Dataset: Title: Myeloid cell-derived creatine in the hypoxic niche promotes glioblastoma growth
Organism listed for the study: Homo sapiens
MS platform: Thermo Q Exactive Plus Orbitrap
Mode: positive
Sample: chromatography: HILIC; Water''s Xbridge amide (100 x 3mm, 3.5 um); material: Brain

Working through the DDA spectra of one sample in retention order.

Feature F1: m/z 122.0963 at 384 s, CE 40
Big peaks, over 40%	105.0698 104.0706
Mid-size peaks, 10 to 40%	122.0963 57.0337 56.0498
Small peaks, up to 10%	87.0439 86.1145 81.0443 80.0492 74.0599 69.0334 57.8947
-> Ion formula C8H12N+; adduct and structure open.
Annotated peaks: 56.0498 C3H6N+; 105.0698 C8H9+; 122.0963 precursor
Candidates for C8H11N [M+H]+, with the chance of each: Phenethylamine, NCCc1ccccc1, p=26%; not listed, p=74%

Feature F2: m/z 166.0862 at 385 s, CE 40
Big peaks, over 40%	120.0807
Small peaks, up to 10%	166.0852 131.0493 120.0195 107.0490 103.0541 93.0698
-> Neutral formula C9H11NO2 ([M+H]+); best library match Phenylalanine, SMILES NC(Cc1ccccc1)C(=O)O.
Annotated peaks: 93.0698 C7H9+; 103.0541 C8H7+; 107.0490 C7H7O+; 120.0807 C8H10N+; 131.0493 C9H7O+; 166.0852 precursor

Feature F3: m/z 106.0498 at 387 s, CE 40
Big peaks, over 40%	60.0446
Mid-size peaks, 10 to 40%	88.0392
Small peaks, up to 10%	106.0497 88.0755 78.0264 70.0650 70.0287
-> Ion C3H8NO3+, likely [M+H]+ of C3H7NO3; structure open.
Annotated peaks: 60.0446 C2H6NO+; 88.0392 C3H6NO2+; 106.0497 precursor
Candidates for C3H7NO3 [M+H]+, with the chance of each: SERINE, NC(CO)C(=O)O, p=46%; not listed, p=54%

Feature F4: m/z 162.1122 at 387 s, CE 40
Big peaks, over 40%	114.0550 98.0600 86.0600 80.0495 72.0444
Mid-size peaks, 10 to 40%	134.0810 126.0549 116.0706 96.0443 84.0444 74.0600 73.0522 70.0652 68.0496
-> Ion formula C7H16NO3+; adduct and structure open.
Annotated peaks: 68.0496 C4H6N+; 70.0652 C4H8N+; 72.0444 C3H6NO+; 74.0600 C3H8NO+; 80.0495 C5H6N+; 84.0444 C4H6NO+; 86.0600 C4H8NO+; 96.0443 C5H6NO+; 98.0600 C5H8NO+; 114.0550 C5H8NO2+; 116.0706 C5H10NO2+; 134.0810 C5H12NO3+

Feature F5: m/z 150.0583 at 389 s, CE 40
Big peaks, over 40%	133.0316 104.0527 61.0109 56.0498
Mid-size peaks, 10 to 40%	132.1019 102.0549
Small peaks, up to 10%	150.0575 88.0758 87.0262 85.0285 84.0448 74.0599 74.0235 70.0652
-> Neutral formula C5H11NO2S ([M+H]+); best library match Methionine, SMILES C(CSC)C(N)C(=O)O.
Annotated peaks: 56.0498 C3H6N+; 61.0109 C2H5S+; 74.0235 C2H4NO2+; 74.0599 C3H8NO+; 84.0448 C4H6NO+; 85.0285 C4H5O2+; 87.0262 C4H7S+; 102.0549 C4H8NO2+; 104.0527 C4H10NS+; 133.0316 C5H9O2S+; 150.0575 precursor

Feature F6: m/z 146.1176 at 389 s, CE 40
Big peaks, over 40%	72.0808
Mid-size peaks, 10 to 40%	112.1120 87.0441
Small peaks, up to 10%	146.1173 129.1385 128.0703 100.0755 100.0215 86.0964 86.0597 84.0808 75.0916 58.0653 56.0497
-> Ion formula C7H16NO2+; adduct and structure open.
Annotated peaks: 58.0653 C3H8N+; 72.0808 C4H10N+; 84.0808 C5H10N+; 87.0441 C4H7O2+; 100.0755 C5H10NO+; 146.1173 precursor

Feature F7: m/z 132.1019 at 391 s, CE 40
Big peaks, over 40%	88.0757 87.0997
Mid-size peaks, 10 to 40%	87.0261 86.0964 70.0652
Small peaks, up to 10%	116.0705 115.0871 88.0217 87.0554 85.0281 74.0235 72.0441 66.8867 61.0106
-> Ion C6H14NO2+, likely [M+H]+ of C6H13NO2; structure open.
Annotated peaks: 70.0652 C4H8N+; 72.0441 C3H6NO+; 86.0964 C5H12N+; 88.0757 C4H10NO+; 116.0705 C5H10NO2+

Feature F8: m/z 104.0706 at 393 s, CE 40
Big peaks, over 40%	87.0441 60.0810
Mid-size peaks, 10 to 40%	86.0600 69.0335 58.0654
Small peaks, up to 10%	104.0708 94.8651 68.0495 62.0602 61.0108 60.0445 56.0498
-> Ion C4H10NO2+, likely [M+H]+ of C4H9NO2; structure open.
Annotated peaks: 58.0654 C3H8N+; 60.0810 C3H10N+; 69.0335 C4H5O+; 86.0600 C4H8NO+; 87.0441 C4H7O2+; 104.0708 precursor
Candidates for C4H9NO2 [M+H]+, with the chance of each: gamma-Aminobutyric acid, NCCCC(=O)O, p=36%; not listed, p=64%

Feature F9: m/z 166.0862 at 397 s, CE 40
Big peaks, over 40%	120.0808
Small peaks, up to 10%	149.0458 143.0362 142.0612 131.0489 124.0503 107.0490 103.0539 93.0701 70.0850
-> Putatively Phenylalanine (C9H11NO2, [M+H]+): NC(Cc1ccccc1)C(=O)O.
Annotated peaks: 93.0701 C7H9+; 103.0539 C8H7+; 107.0490 C7H7O+; 120.0808 C8H10N+; 131.0489 C9H7O+

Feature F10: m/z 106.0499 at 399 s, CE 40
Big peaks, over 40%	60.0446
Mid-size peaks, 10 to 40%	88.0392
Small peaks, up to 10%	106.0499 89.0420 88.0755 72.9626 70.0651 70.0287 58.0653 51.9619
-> Ion C3H8NO3+, likely [M+H]+ of C3H7NO3; structure open.
Annotated peaks: 60.0446 C2H6NO+; 88.0392 C3H6NO2+; 106.0499 precursor
Candidates for C3H7NO3 [M+H]+, with the chance of each: SERINE, NC(CO)C(=O)O, p=46%; not listed, p=54%

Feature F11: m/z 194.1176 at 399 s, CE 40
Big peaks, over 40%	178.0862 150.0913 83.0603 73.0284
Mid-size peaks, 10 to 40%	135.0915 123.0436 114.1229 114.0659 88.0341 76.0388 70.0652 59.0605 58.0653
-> Ion formula C11H16NO2+; adduct and structure open.
Annotated peaks: 58.0653 C3H8N+; 70.0652 C4H8N+; 73.0284 C3H5O2+; 76.0388 C2H6NO2+; 123.0436 C7H7O2+; 150.0913 C9H12NO+; 178.0862 C10H12NO2+

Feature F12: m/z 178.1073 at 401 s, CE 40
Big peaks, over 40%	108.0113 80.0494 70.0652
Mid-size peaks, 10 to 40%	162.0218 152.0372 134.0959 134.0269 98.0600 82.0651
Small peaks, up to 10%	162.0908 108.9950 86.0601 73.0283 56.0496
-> Ion formula C7H16NO4+; adduct and structure open.
Annotated peaks: 56.0496 C3H6N+; 70.0652 C4H8N+; 73.0283 C3H5O2+; 80.0494 C5H6N+; 82.0651 C5H8N+; 86.0601 C4H8NO+; 98.0600 C5H8NO+

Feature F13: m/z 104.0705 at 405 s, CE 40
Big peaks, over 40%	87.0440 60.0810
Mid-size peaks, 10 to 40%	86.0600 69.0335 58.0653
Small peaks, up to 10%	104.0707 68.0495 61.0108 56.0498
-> Ion C4H10NO2+, likely [M+H]+ of C4H9NO2; structure open.
Annotated peaks: 58.0653 C3H8N+; 60.0810 C3H10N+; 69.0335 C4H5O+; 86.0600 C4H8NO+; 87.0440 C4H7O2+; 104.0707 precursor
Candidates for C4H9NO2 [M+H]+, with the chance of each: gamma-Aminobutyric acid, NCCCC(=O)O, p=39%; not listed, p=61%

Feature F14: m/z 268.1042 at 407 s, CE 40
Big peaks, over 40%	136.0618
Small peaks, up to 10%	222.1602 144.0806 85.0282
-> Ion formula C10H14N5O4+; adduct and structure open.
Annotated peaks: 136.0618 C5H6N5+
Candidates for C10H13N5O4 [M+H]+, with the chance of each: 2-(hydroxymethyl)-5-(2-imino-1H-purin-9-yl)oxolane-3,4-diol, N=c1nc2c(c[nH]1)ncn2C1OC(CO)C(O)C1O, p=14%; Adenosine, Nc1ncnc2c1ncn2C1OC(CO)C(O)C1O, p=7%; 2-(6-aminopurin-9-yl)oxane-3,4,5-triol, Nc1ncnc2c1ncn2C1OCC(O)C(O)C1O, p=3%; not listed, p=76%

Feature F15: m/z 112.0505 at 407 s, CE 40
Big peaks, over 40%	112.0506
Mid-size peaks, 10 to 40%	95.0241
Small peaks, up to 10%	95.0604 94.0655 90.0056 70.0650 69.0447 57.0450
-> Ion C4H6N3O+, likely [M+H]+ of C4H5N3O; structure open.
Annotated peaks: 57.0450 C2H5N2+; 69.0447 C3H5N2+; 95.0241 C4H3N2O+; 112.0506 precursor
Candidates for C4H5N3O [M+H]+, with the chance of each: Cytosine, N=c1ccnc(O)[nH]1, p=36%; Isocytosine, Nc1nc(=O)cc[nH]1, p=5%; 4-methanimidoyl-1,3-dihydroimidazol-2-one, N=Cc1c[nH]c(=O)[nH]1, p=3%; not listed, p=56%

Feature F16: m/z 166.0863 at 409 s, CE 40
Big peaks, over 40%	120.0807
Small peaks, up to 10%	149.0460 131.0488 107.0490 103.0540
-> C9H11NO2, seen as [M+H]+; assigned to Phenylalanine, NC(Cc1ccccc1)C(=O)O.
Annotated peaks: 103.0540 C8H7+; 120.0807 C8H10N+ phenylalanine immonium
Candidates for C9H11NO2 [M+H]+, with the chance of each: Phenylalanine, NC(Cc1ccccc1)C(=O)O, p=94%; not listed, p=6%

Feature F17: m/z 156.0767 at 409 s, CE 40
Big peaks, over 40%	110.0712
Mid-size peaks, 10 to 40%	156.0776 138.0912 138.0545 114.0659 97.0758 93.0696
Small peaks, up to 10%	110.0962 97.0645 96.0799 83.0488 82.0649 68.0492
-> Ion C6H10N3O2+, likely [M+H]+ of C6H9N3O2; structure open.
Annotated peaks: 68.0492 C4H6N+; 82.0649 C5H8N+; 83.0488 C5H7O+; 97.0758 C5H9N2+; 110.0712 C5H8N3+; 114.0659 C4H8N3O+; 156.0776 precursor

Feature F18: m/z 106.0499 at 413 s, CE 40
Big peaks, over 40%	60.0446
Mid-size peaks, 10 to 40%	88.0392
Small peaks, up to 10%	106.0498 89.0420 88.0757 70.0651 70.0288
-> Ion C3H8NO3+, likely [M+H]+ of C3H7NO3; structure open.
Annotated peaks: 60.0446 C2H6NO+; 88.0392 C3H6NO2+; 106.0498 precursor
Candidates for C3H7NO3 [M+H]+, with the chance of each: SERINE, NC(CO)C(=O)O, p=46%; not listed, p=54%

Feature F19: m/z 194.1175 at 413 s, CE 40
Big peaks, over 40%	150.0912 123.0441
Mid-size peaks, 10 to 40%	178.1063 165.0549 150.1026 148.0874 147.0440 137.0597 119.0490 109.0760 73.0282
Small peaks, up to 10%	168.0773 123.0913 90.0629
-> Ion formula C11H16NO2+; adduct and structure open.
Annotated peaks: 73.0282 C3H5O2+; 119.0490 C8H7O+; 123.0441 C7H7O2+; 137.0597 C8H9O2+; 148.0874 C10H12O+•; 150.0912 C9H12NO+

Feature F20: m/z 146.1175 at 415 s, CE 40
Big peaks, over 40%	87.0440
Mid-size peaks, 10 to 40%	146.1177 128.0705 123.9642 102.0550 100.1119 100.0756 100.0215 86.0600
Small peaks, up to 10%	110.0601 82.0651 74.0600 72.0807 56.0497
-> Ion formula C7H16NO2+; adduct and structure open.
Annotated peaks: 56.0497 C3H6N+; 72.0807 C4H10N+; 74.0600 C3H8NO+; 82.0651 C5H8N+; 86.0600 C4H8NO+; 87.0440 C4H7O2+; 100.0756 C5H10NO+; 100.1119 C6H14N+; 102.0550 C4H8NO2+; 146.1177 precursor

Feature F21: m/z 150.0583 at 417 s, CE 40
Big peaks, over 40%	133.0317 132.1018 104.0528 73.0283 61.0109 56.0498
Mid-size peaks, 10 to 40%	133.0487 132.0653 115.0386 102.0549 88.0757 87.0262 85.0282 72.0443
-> Level 3: C5H11NO2S | [M+H]+ | Methionine or isomer | CSCCC(N)C(=O)O.
Annotated peaks: 56.0498 C3H6N+; 61.0109 C2H5S+; 85.0282 C4H5O2+; 87.0262 C4H7S+; 102.0549 C4H8NO2+; 104.0528 C4H10NS+; 133.0317 C5H9O2S+

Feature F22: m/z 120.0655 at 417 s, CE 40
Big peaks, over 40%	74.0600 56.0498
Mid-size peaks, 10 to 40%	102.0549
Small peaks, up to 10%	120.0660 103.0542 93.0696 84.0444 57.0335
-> Ion C4H10NO3+, likely [M+H]+ of C4H9NO3; structure open.
Annotated peaks: 56.0498 C3H6N+; 74.0600 C3H8NO+; 84.0444 C4H6NO+; 102.0549 C4H8NO2+; 120.0660 precursor
Candidates for C4H9NO3 [M+H]+, with the chance of each: threonine, CC(O)C(N)C(=O)O, p=16%; not listed, p=84%

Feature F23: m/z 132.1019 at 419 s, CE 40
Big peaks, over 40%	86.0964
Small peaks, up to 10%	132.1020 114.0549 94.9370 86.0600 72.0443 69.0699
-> Ion formula C6H14NO2+; adduct and structure open.
Annotated peaks: 86.0964 C5H12N+; 132.1020 precursor

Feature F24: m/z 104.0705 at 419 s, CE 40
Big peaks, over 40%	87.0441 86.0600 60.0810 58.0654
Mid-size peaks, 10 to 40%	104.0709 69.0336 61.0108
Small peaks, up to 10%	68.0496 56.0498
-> Ion C4H10NO2+, likely [M+H]+ of C4H9NO2; structure open.
Annotated peaks: 56.0498 C3H6N+; 58.0654 C3H8N+; 60.0810 C3H10N+; 69.0336 C4H5O+; 86.0600 C4H8NO+; 87.0441 C4H7O2+; 104.0709 precursor
Candidates for C4H9NO2 [M+H]+, with the chance of each: gamma-Aminobutyric acid, NCCCC(=O)O, p=39%; not listed, p=61%

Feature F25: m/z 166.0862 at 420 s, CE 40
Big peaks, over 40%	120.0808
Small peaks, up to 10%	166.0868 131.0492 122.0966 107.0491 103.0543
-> C9H11NO2, seen as [M+H]+; assigned to Phenylalanine, NC(Cc1ccccc1)C(=O)O.
Annotated peaks: 103.0543 C8H7+; 120.0808 C8H10N+ phenylalanine immonium; 166.0868 precursor
Candidates for C9H11NO2 [M+H]+, with the chance of each: Phenylalanine, NC(Cc1ccccc1)C(=O)O, p=94%; not listed, p=6%

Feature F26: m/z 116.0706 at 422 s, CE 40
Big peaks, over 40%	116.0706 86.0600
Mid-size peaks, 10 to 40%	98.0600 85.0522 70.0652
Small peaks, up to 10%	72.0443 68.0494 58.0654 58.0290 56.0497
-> Ion formula C5H10NO2+; adduct and structure open.
Annotated peaks: 58.0654 C3H8N+; 70.0652 C4H8N+; 72.0443 C3H6NO+; 86.0600 C4H8NO+; 98.0600 C5H8NO+; 116.0706 precursor

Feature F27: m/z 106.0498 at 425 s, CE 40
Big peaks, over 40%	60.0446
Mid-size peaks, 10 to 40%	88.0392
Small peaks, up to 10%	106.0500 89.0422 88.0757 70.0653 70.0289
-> Ion C3H8NO3+, likely [M+H]+ of C3H7NO3; structure open.
Annotated peaks: 60.0446 C2H6NO+; 88.0392 C3H6NO2+; 106.0500 precursor
Candidates for C3H7NO3 [M+H]+, with the chance of each: SERINE, NC(CO)C(=O)O, p=46%; not listed, p=54%

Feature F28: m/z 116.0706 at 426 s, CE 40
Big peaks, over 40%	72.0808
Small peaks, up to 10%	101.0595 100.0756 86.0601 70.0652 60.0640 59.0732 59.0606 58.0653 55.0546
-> Ion formula C5H10NO2+; adduct and structure open.
Annotated peaks: 55.0546 C4H7+; 72.0808 C4H10N+

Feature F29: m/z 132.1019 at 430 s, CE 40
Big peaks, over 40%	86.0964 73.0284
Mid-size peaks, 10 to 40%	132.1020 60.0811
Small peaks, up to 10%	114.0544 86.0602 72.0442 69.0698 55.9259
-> Ion formula C6H14NO2+; adduct and structure open.
Annotated peaks: 60.0811 C3H10N+; 69.0698 C5H9+; 73.0284 C3H5O2+; 86.0602 C4H8NO+; 86.0964 C5H12N+; 132.1020 precursor
Candidates for C6H14NO2 [M]+, with the chance of each: 2-formyloxyethyl(trimethyl)azanium, C[N+](C)(C)CCOC=O, p=46%; not listed, p=54%

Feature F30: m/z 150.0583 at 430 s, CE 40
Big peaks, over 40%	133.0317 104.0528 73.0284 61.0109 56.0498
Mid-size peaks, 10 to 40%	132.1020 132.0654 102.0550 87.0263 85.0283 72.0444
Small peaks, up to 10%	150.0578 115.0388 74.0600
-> [M+H]+ of C5H11NO2S. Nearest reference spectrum Methionine, NC(CCSC)C(=O)O; the fit is partial, so an isomer is as likely.
Annotated peaks: 56.0498 C3H6N+; 61.0109 C2H5S+; 74.0600 C3H8NO+; 85.0283 C4H5O2+; 87.0263 C4H7S+; 102.0550 C4H8NO2+; 104.0528 C4H10NS+; 133.0317 C5H9O2S+; 150.0578 precursor

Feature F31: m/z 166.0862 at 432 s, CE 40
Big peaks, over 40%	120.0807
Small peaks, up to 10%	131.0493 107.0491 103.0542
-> C9H11NO2, seen as [M+H]+; assigned to Phenylalanine, NC(Cc1ccccc1)C(=O)O.
Annotated peaks: 103.0542 C8H7+; 120.0807 C8H10N+ phenylalanine immonium
Candidates for C9H11NO2 [M+H]+, with the chance of each: Phenylalanine, NC(Cc1ccccc1)C(=O)O, p=94%; not listed, p=6%

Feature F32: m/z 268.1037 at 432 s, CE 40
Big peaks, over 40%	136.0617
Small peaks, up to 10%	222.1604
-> Ion formula C10H14N5O4+; adduct and structure open.
Annotated peaks: 136.0617 C5H6N5+
Candidates for C10H13N5O4 [M+H]+, with the chance of each: 2-(hydroxymethyl)-5-(2-imino-1H-purin-9-yl)oxolane-3,4-diol, N=c1nc2c(c[nH]1)ncn2C1OC(CO)C(O)C1O, p=14%; Adenosine, Nc1ncnc2c1ncn2C1OC(CO)C(O)C1O, p=8%; Nc1nncc2c1ncn2C1OC(CO)C(O)C1O, p=4%; not listed, p=74%

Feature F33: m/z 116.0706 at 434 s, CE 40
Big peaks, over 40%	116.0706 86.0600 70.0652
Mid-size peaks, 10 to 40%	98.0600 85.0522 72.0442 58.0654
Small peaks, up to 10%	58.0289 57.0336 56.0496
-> Ion formula C5H10NO2+; adduct and structure open. May be an in-source fragment.
Annotated peaks: 56.0496 C3H6N+; 58.0654 C3H8N+; 70.0652 C4H8N+; 72.0442 C3H6NO+; 86.0600 C4H8NO+; 98.0600 C5H8NO+; 116.0706 precursor
